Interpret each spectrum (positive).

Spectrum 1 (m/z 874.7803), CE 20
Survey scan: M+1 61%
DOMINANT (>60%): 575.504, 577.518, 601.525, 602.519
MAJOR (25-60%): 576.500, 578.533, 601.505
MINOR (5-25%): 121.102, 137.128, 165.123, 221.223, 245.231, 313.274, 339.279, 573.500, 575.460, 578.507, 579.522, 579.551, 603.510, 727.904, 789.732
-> Ion formula C55H104NO6+; adduct and structure open. Class: Glycerolipids. Retention 8.6 min.
Assigned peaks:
121.102: C9H13+
313.274: C19H37O3+
575.504: C37H67O4+
576.500: C36H66NO4+
577.518: C37H69O4+
601.525: C39H69O4+
602.519: C38H68NO4+
789.732: C51H97O5+ (loss of C4H7NO)

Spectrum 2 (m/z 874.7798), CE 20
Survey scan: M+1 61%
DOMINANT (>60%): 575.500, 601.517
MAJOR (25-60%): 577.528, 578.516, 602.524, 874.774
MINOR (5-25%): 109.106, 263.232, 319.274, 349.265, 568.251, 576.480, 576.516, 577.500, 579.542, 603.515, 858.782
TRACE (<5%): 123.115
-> Ion formula C55H104NO6+; adduct and structure open. Class: Glycerolipids. Retention 8.5 min.
Assigned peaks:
575.500: C37H67O4+
576.516: C33H70NO6+
578.516: C36H68NO4+
601.517: C39H69O4+

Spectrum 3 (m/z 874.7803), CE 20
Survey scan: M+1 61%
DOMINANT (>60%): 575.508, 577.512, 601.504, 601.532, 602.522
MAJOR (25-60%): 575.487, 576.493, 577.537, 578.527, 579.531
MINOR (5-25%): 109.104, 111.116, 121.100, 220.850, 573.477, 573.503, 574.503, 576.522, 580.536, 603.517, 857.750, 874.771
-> Ion formula C55H104NO6+; adduct and structure open. Class: Glycerolipids. Retention 8.6 min.
Assigned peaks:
111.116: C8H15+
121.100: C9H13+
573.503: C34H69O6+
574.503: C33H68NO6+
575.508: C37H67O4+
576.493: C36H66NO4+
576.522: C33H70NO6+
579.531: C37H71O4+

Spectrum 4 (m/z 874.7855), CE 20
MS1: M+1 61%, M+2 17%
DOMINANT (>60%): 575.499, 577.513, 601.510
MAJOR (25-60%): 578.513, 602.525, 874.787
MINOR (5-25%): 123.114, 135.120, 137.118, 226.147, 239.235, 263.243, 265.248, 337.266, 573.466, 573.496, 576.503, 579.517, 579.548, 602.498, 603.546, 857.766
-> Ion formula C55H104NO6+; adduct and structure open. Class: Glycerolipids. Retention 8.6 min.
Assigned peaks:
239.235: C16H31O+
575.499: C37H67O4+
577.513: C37H69O4+
857.766: C55H101O6+ (loss of NH3)
874.787: precursor

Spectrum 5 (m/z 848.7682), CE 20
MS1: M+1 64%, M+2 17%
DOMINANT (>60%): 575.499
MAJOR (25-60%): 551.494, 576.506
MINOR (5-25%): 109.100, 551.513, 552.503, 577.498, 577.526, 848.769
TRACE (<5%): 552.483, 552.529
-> Ion formula C53H102NO6+; adduct and structure open. Class: Glycerolipids. Retention 8.5 min.
Assigned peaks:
109.100: C8H13+
552.503: C34H66NO4+
552.529: C35H70NO3+
575.499: C37H67O4+
848.769: precursor

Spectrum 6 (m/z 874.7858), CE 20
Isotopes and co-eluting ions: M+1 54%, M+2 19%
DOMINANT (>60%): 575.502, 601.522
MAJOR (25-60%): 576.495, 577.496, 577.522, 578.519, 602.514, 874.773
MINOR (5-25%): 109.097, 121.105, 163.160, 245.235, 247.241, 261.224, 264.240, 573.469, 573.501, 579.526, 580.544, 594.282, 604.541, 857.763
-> Ion formula C55H104NO6+; adduct and structure open. Class: Glycerolipids. Retention 8.6 min.
Assigned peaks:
247.241: C18H31+
575.502: C37H67O4+
576.495: C36H66NO4+
577.522: C37H69O4+
578.519: C36H68NO4+
601.522: C39H69O4+
602.514: C38H68NO4+
857.763: C55H101O6+ (loss of NH3)

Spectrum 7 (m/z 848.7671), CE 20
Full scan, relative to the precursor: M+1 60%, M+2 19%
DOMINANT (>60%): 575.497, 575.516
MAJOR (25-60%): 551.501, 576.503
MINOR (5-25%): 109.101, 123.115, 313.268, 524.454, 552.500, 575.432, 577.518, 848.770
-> Ion formula C53H102NO6+; adduct and structure open. Class: Glycerolipids. Retention 8.5 min.
Assigned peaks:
109.101: C8H13+
123.115: C9H15+
551.501: C35H67O4+
552.500: C34H66NO4+
575.497: C37H67O4+
577.518: C37H69O4+
848.770: precursor

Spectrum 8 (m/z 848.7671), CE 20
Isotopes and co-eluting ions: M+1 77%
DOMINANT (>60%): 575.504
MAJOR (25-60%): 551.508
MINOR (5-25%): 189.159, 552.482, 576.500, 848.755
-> Ion formula C53H102NO6+; adduct and structure open. Class: Glycerolipids. Retention 8.5 min.
Assigned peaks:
551.508: C35H67O4+
575.504: C37H67O4+
576.500: C36H66NO4+

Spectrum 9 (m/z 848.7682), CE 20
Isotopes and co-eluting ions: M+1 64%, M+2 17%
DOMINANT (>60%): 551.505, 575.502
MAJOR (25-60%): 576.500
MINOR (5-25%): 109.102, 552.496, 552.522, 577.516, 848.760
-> Ion formula C53H102NO6+; adduct and structure open. Class: Glycerolipids. Retention 8.5 min.
Assigned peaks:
109.102: C8H13+
551.505: C35H67O4+
552.496: C34H66NO4+
575.502: C37H67O4+
576.500: C36H66NO4+
577.516: C37H69O4+

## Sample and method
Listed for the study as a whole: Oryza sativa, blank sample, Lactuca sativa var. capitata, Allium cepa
Mass spectrometer: Waters Xevo G2 Q-Tof
Sample: tissue: leaf, stem; growth med: soil (promix and vermiculite); organism: Sesamum indicum
Study: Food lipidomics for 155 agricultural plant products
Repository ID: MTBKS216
